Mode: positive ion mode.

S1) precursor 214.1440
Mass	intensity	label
82.0653	3	C5H8N+ (C6H12O3 lost)
88.0396	3	C3H6NO2+ (C8H14O lost)
91.0544	3	C7H7+ (C4H13NO3 lost)
93.0701	3	C7H9+ (C4H11NO3 lost)
94.0652	2	C6H8N+ (C5H12O3 lost)
95.0493	8	C6H7O+ (C5H13NO2 lost)
95.0857	3	C7H11+ (C4H9NO3 lost)
105.0699	4	C8H9+ (C3H11NO3 lost)
108.0811	2	C7H10N+ (C4H10O3 lost)
109.1013	1	C8H13+ (C3H7NO3 lost)
119.0858	17	C9H11+ (C2H9NO3 lost)
124.0761	3	C7H10NO+ (C4H10O2 lost)
133.1014	10	C10H13+ (CH7NO3 lost)
136.1123	27	C9H14N+ (C2H6O3 lost)
141.0008	12
142.0865	7	C7H12NO2+ (C4H8O lost)
154.0497	1
154.0868	3	C8H12NO2+ (C3H8O lost)
154.1229	14	C9H16NO+ (C2H4O2 lost)
158.0273	7
168.1016	2	C9H14NO2+ (C2H6O lost)
178.1232	6	C11H16NO+ (2 H2O lost)
196.0248	2
196.0607	3
196.0793	2
196.0969	2
196.1334	32	C11H18NO2+ (H2O lost)
214.1440	100	C11H20NO3+ precursor
What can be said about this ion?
The ion is C11H20NO3+. Estimated probability 1.00. tR 143 s.

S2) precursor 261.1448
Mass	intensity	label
84.0447	31	C4H6NO+ (C7H15NO4 lost)
86.0967	100	C5H12N+ (C6H9NO5 lost)
95.0857	4
102.0550	4	C4H8NO2+ (C7H13NO3 lost)
120.0808	4
130.0501	15	C5H8NO3+ (C6H13NO2 lost)
132.1021	58	C6H14NO2+ (C5H7NO3 lost)
170.1176	3	C9H16NO2+ (C2H5NO3 lost)
198.1128	18	C10H16NO3+ (CH5NO2 lost)
215.1201	8
217.0975	6
217.1334	3
243.1132	7
244.1175	13	C11H18NO5+ (NH3 lost)
Identity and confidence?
Level 2: gamma-Glutamylleucine | C11H20N2O5 | [M+H]+ | CC(C)CC(NC(=O)CCC(N)C(=O)O)C(=O)O Isomers are not excluded. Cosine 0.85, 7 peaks. tR 152 s.

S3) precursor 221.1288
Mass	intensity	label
146.0841	6	C9H10N2+•
160.1001	2
163.0869	2
164.0949	1
175.1234	17	C11H15N2+ (CH2O2 lost)
177.1388	1
188.0943	2
193.0614	3
193.1340	3	C11H17N2O+ (CO lost)
203.0819	1
203.1182	43	C12H15N2O+ (H2O lost)
221.1289	100	C12H17N2O2+ precursor
What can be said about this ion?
C12H17N2O2+; most likely C12H16N2O2 as [M+H]+. No structure assigned. Estimated probability 0.76. tR 149 s.

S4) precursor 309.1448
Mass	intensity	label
81.0700	3	C6H9+
86.0966	2	C5H12N+
119.0855	2	C9H11+ (C6H10N2O5 lost)
124.0760	2	C7H10NO+ (C8H11NO4 lost)
133.1012	2	C10H13+ (C5H8N2O5 lost)
147.0920	4	C9H11N2+ (C6H10O5 lost)
220.0970	2	C12H14NO3+ (C3H7NO2 lost)
229.1331	2	C14H17N2O+ (CH4O4 lost)
231.1126	2	C13H15N2O2+ (C2H6O3 lost)
245.1319	4
246.1130	4	C14H16NO3+ (CH5NO2 lost)
247.1455	3
248.1286	2	C14H18NO3+ (CH3NO2 lost)
249.0871	2	C12H13N2O4+ (C3H8O lost)
249.1241	2	C13H17N2O3+ (C2H4O2 lost)
263.1069	4
263.1402	5	C14H19N2O3+ (CH2O2 lost)
264.1220	2
273.0862	2
273.1237	8	C15H17N2O3+ (2 H2O lost)
274.1078	2	C15H16NO4+ (H2O + NH3 lost)
277.1188	3	C14H17N2O4+ (CH4O lost)
279.1448	2
291.0985	9
291.1347	33	C15H19N2O4+ (H2O lost)
292.0821	2
292.1190	3	C15H18NO5+ (NH3 lost)
309.1461	100	C15H21N2O5+ precursor
Annotation?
The ion is C15H21N2O5+. Estimated probability 0.99. tR 146 s.

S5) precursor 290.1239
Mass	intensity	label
84.0447	4	C4H6NO+
96.0445	6	C5H6NO+ (C7H14O6 lost)
98.0602	6	C5H8NO+ (C7H12O6 lost)
126.0552	17	C6H8NO2+ (C6H12O5 lost)
138.0552	100	C7H8NO2+ (C5H12O5 lost)
144.0658	19	C6H10NO3+ (C6H10O4 lost)
168.0658	17	C8H10NO3+ (C4H10O4 lost)
186.0765	10	C8H12NO4+ (C4H8O3 lost)
Which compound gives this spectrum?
The ion is C12H20NO7+. Class: Organooxygen compounds. Estimated probability 1.00. tR 157 s.

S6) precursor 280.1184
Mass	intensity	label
86.0966	7	C5H12N+ (C9H6O5 lost)
160.0761	9	C10H10NO+ (C4H8O4 lost)
174.0918	12	C11H12NO+ (C3H6O4 lost)
176.1075	5	C11H14NO+ (C3H4O4 lost)
188.0715	8	C11H10NO2+ (C3H8O3 lost)
189.0787	4
192.1028	3	C11H14NO2+ (C3H4O3 lost)
202.0864	19	C12H12NO2+ (C2H6O3 lost)
204.1032	5
206.1183	4	C12H16NO2+ (C2H2O3 lost)
216.0546	15
216.1020	9	C13H14NO2+ (CH2O2 + H2O lost)
220.0608	7	C11H10NO4+ (C3H8O lost)
220.0965	9	C12H14NO3+ (C2H4O2 lost)
220.1338	4
230.0813	5	C13H12NO3+ (CH6O2 lost)
234.1128	13	C13H16NO3+ (CH2O2 lost)
234.1320	14
244.0977	4	C14H14NO3+ (2 H2O lost)
248.0921	31	C13H14NO4+ (CH4O lost)
248.1125	8
252.1238	4	C13H18NO4+ (CO lost)
262.0731	4
262.1068	79	C14H16NO4+ (H2O lost)
262.1458	7
262.1779	5
263.1395	3
280.1194	100	C14H18NO5+ precursor
What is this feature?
The ion is C14H18NO5+. Estimated probability 1.00. tR 159 s.

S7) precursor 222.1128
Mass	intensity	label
147.0680	15	C9H9NO+•
148.0758	4	C9H10NO+ (C3H6O2 lost)
161.0838	9
176.1073	71	C11H14NO+ (CH2O2 lost)
204.1023	99	C12H14NO2+ (H2O lost)
222.1131	100	C12H16NO3+ precursor
What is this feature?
C12H16NO3+; most likely C12H15NO3 as [M+H]+. No structure assigned. Estimated probability 0.92. tR 152 s.

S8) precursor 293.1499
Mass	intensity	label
75.0443	2	C3H7O2+
83.0494	1	C5H7O+
85.0285	2	C4H5O2+
86.0966	1	C5H12N+
101.0600	1	C5H9O2+ (C10H12N2O2 lost)
108.0810	2	C7H10N+ (C8H11NO4 lost)
111.0444	1	C6H7O2+ (C9H14N2O2 lost)
129.0548	1	C6H9O3+ (C9H12N2O lost)
135.0918	2	C8H11N2+ (C7H10O4 lost)
136.0761	3	C8H10NO+ (C7H11NO3 lost)
154.0867	1	C8H12NO2+ (C7H9NO2 lost)
162.0913	1	C10H12NO+ (C5H9NO3 lost)
169.0500	1	C8H9O4+ (C7H12N2 lost)
180.1024	1	C10H14NO2+ (C5H7NO2 lost)
231.1141	2	C13H15N2O2+ (C2H6O2 lost)
233.1291	1	C13H17N2O2+ (C2H4O2 lost)
243.1131	1	C14H15N2O2+ (CH6O2 lost)
247.1109	2
247.1452	4	C14H19N2O2+ (CH2O2 lost)
257.1323	1
261.1237	4	C14H17N2O3+ (CH4O lost)
263.1393	2	C14H19N2O3+ (CH2O lost)
265.1189	1	C13H17N2O4+ (C2H4 lost)
275.0667	1
275.1036	6
275.1394	11	C15H19N2O3+ (H2O lost)
276.1225	1	C15H18NO4+ (NH3 lost)
293.1508	100	C15H21N2O4+ precursor
What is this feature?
The ion is C15H21N2O4+. Estimated probability 0.97. tR 147 s.

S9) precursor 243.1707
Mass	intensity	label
100.1122	100	C6H14N+ (C6H9NO3 lost)
114.0916	45	C6H12NO+ (C6H11NO2 lost)
131.1181	21	C6H15N2O+ (C6H8O2 lost)
175.1078	5	C7H15N2O3+ (C5H8 lost)
243.1724	18	C12H23N2O3+ precursor
What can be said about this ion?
The ion is C12H23N2O3+. Estimated probability 0.95. tR 138 s.

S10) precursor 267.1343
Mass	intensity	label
102.0915	3	C5H12NO+ (C8H7NO3 lost)
107.0855	2	C8H11+ (C5H8N2O4 lost)
121.0651	8	C8H9O+ (C5H10N2O3 lost)
138.0914	5	C8H12NO+ (C5H7NO3 lost)
147.0807	2	C10H11O+ (C3H8N2O3 lost)
161.0962	3	C11H13O+ (C2H6N2O3 lost)
175.0764	2	C11H11O2+ (C2H8N2O2 lost)
177.1389	2	C11H17N2+ (C2H2O4 lost)
178.0864	2	C10H12NO2+ (C3H7NO2 lost)
179.0820	3	C9H11N2O2+ (C4H8O2 lost)
189.1037	4
190.0867	2	C11H12NO2+ (C2H7NO2 lost)
198.1129	2	C10H16NO3+ (C3H3NO lost)
199.1164	5
203.1189	3	C12H15N2O+ (CH2O2 + H2O lost)
204.1026	3	C12H14NO2+ (CH5NO2 lost)
205.1343	3	C12H17N2O+ (CH2O3 lost)
208.0975	7	C11H14NO3+ (C2H5NO lost)
221.1304	6
222.1130	4	C12H16NO3+ (CH3NO lost)
231.1152	5
232.0976	3	C13H14NO3+ (H2O + NH3 lost)
235.1086	3	C12H15N2O3+ (CH4O lost)
249.0875	4
249.1242	34	C13H17N2O3+ (H2O lost)
249.1651	3
250.1065	6
267.1349	100	C13H19N2O4+ precursor
Annotation?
The ion is C13H19N2O4+. Estimated probability 0.95. tR 140 s.

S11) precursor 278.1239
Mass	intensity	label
98.0603	4	C5H8NO+ (C6H12O6 lost)
158.0816	100	C7H12NO3+ (C4H8O4 lost)
204.0870	6	C8H14NO5+ (C3H6O2 lost)
231.1129	3
Which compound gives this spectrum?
C11H20NO7+; most likely C11H19NO7 as [M+H]+. No structure assigned. Class: Carboxylic acids and derivatives. Estimated probability 0.97. tR 150 s.

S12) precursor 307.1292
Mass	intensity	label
84.0446	7	C4H6NO+
84.0810	30	C5H10N+
85.0287	3	C4H5O2+
86.0966	3	C5H12N+
95.0493	3	C6H7O+
124.0761	3	C7H10NO+ (C8H9NO4 lost)
169.1335	4
178.1098	3	C10H14N2O+•
215.0817	3	C12H11N2O2+ (C3H8O3 lost)
215.1394	26
218.1180	3	C13H16NO2+ (C2H3NO3 lost)
243.1124	4	C14H15N2O2+ (CH2O2 + H2O lost)
243.1708	25
244.0974	3	C14H14NO3+ (CH5NO2 lost)
245.1296	14	C14H17N2O2+ (CH2O3 lost)
247.0712	3	C12H11N2O4+ (C3H8O lost)
247.1100	4
261.1227	6	C14H17N2O3+ (CH2O2 lost)
262.1090	5
263.1396	9	C14H19N2O3+ (CO2 lost)
271.1085	13	C15H15N2O3+ (2 H2O lost)
275.1039	5	C14H15N2O4+ (CH4O lost)
275.1392	4
289.0819	4
289.1187	29	C15H17N2O4+ (H2O lost)
289.1555	8
290.1035	4	C15H16NO5+ (NH3 lost)
307.1298	100	C15H19N2O5+ precursor
Which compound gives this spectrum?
The ion is C15H19N2O5+. Estimated probability 1.00. tR 161 s.

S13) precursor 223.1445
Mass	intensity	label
81.0701	2	C6H9+ (C6H10N2O2 lost)
86.0966	3	C5H12N+ (C7H7NO2 lost)
99.0807	1
120.0810	21	C8H10N+ (C4H9NO2 lost)
129.1022	1
135.0916	4	C8H11N2+ (C4H8O2 lost)
147.0914	4	C9H11N2+ (C3H8O2 lost)
148.0717	2
148.0996	2
149.0236	4
149.0603	2	C9H9O2+ (C3H10N2 lost)
150.1155	4
162.0873	1
163.0869	2	C9H11N2O+ (C3H8O lost)
166.0865	13	C9H12NO2+ (C3H7N lost)
176.1075	2	C11H14NO+ (CH5NO lost)
177.0542	2
177.1100	9
179.1175	2	C10H15N2O+ (C2H4O lost)
181.0983	2	C9H13N2O2+ (C3H6 lost)
187.1232	2	C12H15N2+ (2 H2O lost)
205.1048	15
205.1338	41	C12H17N2O+ (H2O lost)
223.1445	100	C12H19N2O2+ precursor
Best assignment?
The ion is C12H19N2O2+. Estimated probability 0.91. tR 155 s.

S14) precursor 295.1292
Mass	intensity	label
86.0967	100	C5H12N+
102.0552	5	C4H8NO2+ (C10H11NO3 lost)
120.0811	6	C8H10N+ (C6H9NO5 lost)
136.0761	6	C8H10NO+ (C6H9NO4 lost)
165.0552	5	C9H9O3+ (C5H10N2O2 lost)
182.0816	9	C9H12NO3+ (C5H7NO2 lost)
231.1129	5	C13H15N2O2+ (CH2O2 + H2O lost)
249.1238	6	C13H17N2O3+ (CH2O2 lost)
251.1392	3
262.9684	4
263.1038	4	C13H15N2O4+ (CH4O lost)
277.1187	17	C14H17N2O4+ (H2O lost)
277.1548	7
278.1039	4
295.1305	51	C14H19N2O5+ precursor
Annotation?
The ion is C14H19N2O5+. Estimated probability 1.00. tR 161 s.

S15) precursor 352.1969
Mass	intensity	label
83.0495	10	C5H7O+
85.0287	34	C4H5O2+
86.0967	5	C5H12N+
88.0760	10	C4H10NO+
97.0650	25	C6H9O+
98.0602	5	C5H8NO+
111.0445	9	C6H7O2+
112.0759	11	C6H10NO+
113.0599	6	C6H9O2+
114.0916	4
120.0811	21	C8H10N+
125.0601	11	C7H9O2+
126.0916	4
130.0866	6	C6H12NO2+
136.0761	8	C8H10NO+
143.0706	29	C7H11O3+
160.0972	14	C7H14NO3+ (C8H16O5 lost)
174.1128	100	C8H16NO3+ (C7H14O5 lost)
191.1193	6
192.1238	6	C8H18NO4+ (C7H12O4 lost)
278.1027	5
306.0982	4
307.1296	5
316.1216	5
334.0955	5
334.1353	14
334.1877	15	C15H28NO7+ (H2O lost)
335.1262	10
Which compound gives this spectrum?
Best ion formula, uncertain: C15H30NO8+. Estimated probability 0.90. tR 142 s.

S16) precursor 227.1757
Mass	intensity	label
79.0544	2	C6H7+ (C6H16N2O2 lost)
83.0493	1	C5H7O+ (C7H16N2O lost)
86.0967	2	C5H12N+ (C7H11NO2 lost)
93.0701	1	C7H9+ (C5H14N2O2 lost)
96.0809	21	C6H10N+ (C6H13NO2 lost)
97.0648	2	C6H9O+ (C6H14N2O lost)
107.0856	1	C8H11+ (C4H12N2O2 lost)
109.0650	1	C7H9O+ (C5H14N2O lost)
113.1075	4	C6H13N2+ (C6H10O2 lost)
114.0916	15	C6H12NO+ (C6H11NO lost)
115.0756	1	C6H11O2+ (C6H12N2 lost)
121.0650	1
123.0807	1
124.0763	1	C7H10NO+ (C5H13NO lost)
126.0553	1	C6H8NO2+ (C6H15N lost)
127.0156	1
135.0803	1
138.0914	1
149.0596	1
153.0547	1
163.0753	1
167.0702	1
168.0655	1
181.0865	1
209.1301	1
209.1652	22	C12H21N2O+ (H2O lost)
210.1124	1
227.1758	100	C12H23N2O2+ precursor
What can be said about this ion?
The ion is C12H23N2O2+. Estimated probability 1.00. tR 151 s.

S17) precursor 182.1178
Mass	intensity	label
81.0702	36	C6H9+ (C4H7NO2 lost)
91.0544	8	C7H7+ (C3H9NO2 lost)
93.0700	5	C7H9+ (C3H7NO2 lost)
95.0731	5
105.0701	3
107.0856	4	C8H11+ (C2H5NO2 lost)
112.0759	100	C6H10NO+ (C4H6O lost)
122.0966	9	C8H12N+ (C2H4O2 lost)
123.1170	32	C9H15+ (CHNO2 lost)
124.0759	16	C7H10NO+ (C3H6O lost)
133.1014	26
140.0708	4
151.1120	15
182.1184	7	C10H16NO2+ precursor
What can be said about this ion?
C10H16NO2+; most likely C10H15NO2 as [M+H]+. No structure assigned. Estimated probability 0.84. tR 154 s.
Candidates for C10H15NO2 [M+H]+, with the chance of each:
0.15 1,7,7-trimethyl-3-nitrosobicyclo[2.2.1]heptan-2-one, CC12CCC(C(N=O)C1=O)C2(C)C
0.08 2-Nitro-p-mentha-1,5-diene, CC1=C([N+](=O)[O-])CC(C(C)C)C=C1
0.77 not listed

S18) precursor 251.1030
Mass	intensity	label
88.0395	25	C3H6NO2+ (C9H9NO2 lost)
146.0603	100	C9H8NO+ (C3H7NO3 lost)
215.0820	4	C12H11N2O2+ (2 H2O lost)
233.1291	4
251.1034	9	C12H15N2O4+ precursor
What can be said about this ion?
C12H15N2O4+; most likely C12H14N2O4 as [M+H]+. No structure assigned. Estimated probability 0.80. tR 151 s.
Candidates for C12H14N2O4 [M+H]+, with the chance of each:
0.10 COC(=O)C(N)CC1(O)C(=O)Nc2ccccc21 (in silico)
0.90 not listed

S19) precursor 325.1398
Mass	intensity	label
124.0761	4	C7H10NO+
138.0916	4	C8H12NO+ (C7H9NO5 lost)
173.0964	5	C12H13O+ (C3H8N2O5 lost)
195.0800	7	C14H11O+ (CH10N2O5 lost)
195.9622	10
201.0902	4
218.1177	6	C13H16NO2+ (C2H5NO4 lost)
220.0969	5	C12H14NO3+ (C3H7NO3 lost)
221.1298	4
235.1447	4	C13H19N2O2+ (C2H2O4 lost)
237.0879	4	C11H13N2O4+ (C4H8O2 lost)
247.1076	5	C13H15N2O3+ (C2H6O3 lost)
261.1225	9
262.1083	5	C14H16NO4+ (CH5NO2 lost)
263.1397	5	C14H19N2O3+ (CH2O3 lost)
265.1185	7	C13H17N2O4+ (C2H4O2 lost)
275.1028	6	C14H15N2O4+ (CH6O2 lost)
279.0968	4
279.1344	19	C14H19N2O4+ (CH2O2 lost)
280.1158	5
289.1170	13
290.1023	7	C15H16NO5+ (H2O + NH3 lost)
293.1148	10
307.0936	6
307.1293	45	C15H19N2O5+ (H2O lost)
307.1659	5
308.1106	11
325.1401	100	C15H21N2O6+ precursor
Identity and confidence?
The ion is C15H21N2O6+. Estimated probability 0.99. tR 154 s.

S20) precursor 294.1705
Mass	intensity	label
84.0812	1	C5H10N+
86.0603	2	C4H8NO+
86.0967	2	C5H12N+
111.0443	1	C6H7O2+ (C10H17NO2 lost)
136.0761	2	C8H10NO+ (C8H14O3 lost)
156.1023	4	C8H14NO2+ (C8H10O2 lost)
190.0866	1	C11H12NO2+ (C5H12O2 lost)
204.1025	1	C12H14NO2+ (C4H10O2 lost)
208.1339	1	C12H18NO2+ (C4H6O2 lost)
220.0977	1	C12H14NO3+ (C4H10O lost)
230.0822	1
230.1181	1	C14H16NO2+ (C2H8O2 lost)
232.0975	1	C13H14NO3+ (C3H10O lost)
234.0768	1
234.1131	1	C13H16NO3+ (C3H8O lost)
234.1493	1	C14H20NO2+ (C2H4O2 lost)
248.0932	1
248.1298	1
248.1662	1
249.1241	1
250.0865	1
253.1192	1
258.1133	1
276.0886	3
276.1249	3
276.1610	2
277.1189	3
294.1710	100	C16H24NO4+ precursor
Best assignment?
The ion is C16H24NO4+. Estimated probability 0.99. tR 141 s.

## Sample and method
Source given for the study: environmental samples
Acquired on: Q Exactive
Extract: solid phase extraction (PPL), methanol
Method: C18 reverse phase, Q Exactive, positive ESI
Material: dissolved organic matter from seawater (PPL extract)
Study: Lab ETNP 2017 and 2018
Repository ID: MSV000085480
